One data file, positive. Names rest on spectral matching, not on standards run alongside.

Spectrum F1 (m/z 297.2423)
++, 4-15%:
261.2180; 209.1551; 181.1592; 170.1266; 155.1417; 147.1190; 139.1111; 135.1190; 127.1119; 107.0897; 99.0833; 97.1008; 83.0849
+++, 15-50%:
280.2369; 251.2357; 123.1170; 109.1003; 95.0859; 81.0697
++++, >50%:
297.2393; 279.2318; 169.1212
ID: [M+H]+ of C18H32O3. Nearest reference: FA 18:2;O; the fit is partial. Retention 375 s.
Fragment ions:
  81.0697 C6H9+
  83.0849 C6H11+
  95.0859 C7H11+
  97.1008 C7H13+
  109.1003 C8H13+
  123.1170 C9H15+
  127.1119 C8H15O+
  139.1111 C9H15O+
  181.1592 C12H21O+
  251.2357 C17H31O+ loss of CH2O2
  279.2318 C18H31O2+ loss of H2O
  297.2393 C18H33O3+ (precursor)

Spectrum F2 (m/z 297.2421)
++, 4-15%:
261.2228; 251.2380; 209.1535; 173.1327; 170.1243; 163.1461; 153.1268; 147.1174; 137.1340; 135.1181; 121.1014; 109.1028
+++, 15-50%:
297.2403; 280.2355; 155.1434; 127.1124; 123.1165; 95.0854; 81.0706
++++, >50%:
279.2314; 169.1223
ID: Composition C18H33O3+; not identified further. Retention 374 s.
Fragment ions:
  81.0706 C6H9+
  95.0854 C7H11+
  121.1014 C9H13+
  123.1165 C9H15+
  127.1124 C8H15O+
  147.1174 C11H15+
  153.1268 C10H17O+
  155.1434 C10H19O+
  169.1223 C10H17O2+
  209.1535 C13H21O2+ loss of C5H12O
  251.2380 C17H31O+ loss of CH2O2
  279.2314 C18H31O2+ loss of H2O
  297.2403 C18H33O3+ (precursor)

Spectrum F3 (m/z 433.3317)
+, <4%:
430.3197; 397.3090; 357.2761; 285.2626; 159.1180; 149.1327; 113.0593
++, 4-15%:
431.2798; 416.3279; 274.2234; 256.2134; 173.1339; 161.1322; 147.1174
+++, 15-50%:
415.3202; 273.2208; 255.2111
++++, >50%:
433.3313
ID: Composition C27H45O4+; not identified further. Retention 375 s.
Fragment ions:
  113.0593 C6H9O2+
  147.1174 C11H15+
  149.1327 C11H17+
  161.1322 C12H17+
  255.2111 C19H27+
  273.2208 C19H29O+
  397.3090 C27H41O2+ loss of 2 H2O
  415.3202 C27H43O3+ loss of H2O
  416.3279 C27H44O3+•
  433.3313 C27H45O4+ (precursor)

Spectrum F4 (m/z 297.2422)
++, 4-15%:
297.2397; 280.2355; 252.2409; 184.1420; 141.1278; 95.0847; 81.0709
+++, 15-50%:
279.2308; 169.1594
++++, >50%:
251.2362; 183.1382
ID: Composition C18H33O3+; not identified further. Retention 376 s.
Fragment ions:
  95.0847 C7H11+
  141.1278 C9H17O+
  169.1594 C11H21O+
  183.1382 C11H19O2+
  251.2362 C17H31O+ loss of CH2O2
  279.2308 C18H31O2+ loss of H2O
  297.2397 C18H33O3+ (precursor)

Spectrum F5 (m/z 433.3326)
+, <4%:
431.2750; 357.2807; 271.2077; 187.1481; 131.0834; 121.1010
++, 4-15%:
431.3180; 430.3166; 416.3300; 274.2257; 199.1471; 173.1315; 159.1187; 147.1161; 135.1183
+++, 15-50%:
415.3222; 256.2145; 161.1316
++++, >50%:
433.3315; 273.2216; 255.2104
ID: Composition C27H45O4+; not identified further. Retention 375 s.
Fragment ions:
  121.1010 C9H13+
  147.1161 C11H15+
  161.1316 C12H17+
  173.1315 C13H17+
  187.1481 C14H19+
  199.1471 C15H19+
  255.2104 C19H27+
  273.2216 C19H29O+
  415.3222 C27H43O3+ loss of H2O
  416.3300 C27H44O3+•
  433.3315 C27H45O4+ (precursor)

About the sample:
Species: Homo sapiens
Acquired on: maXis
Material: feces
Data set: Danone fermentation study
MassIVE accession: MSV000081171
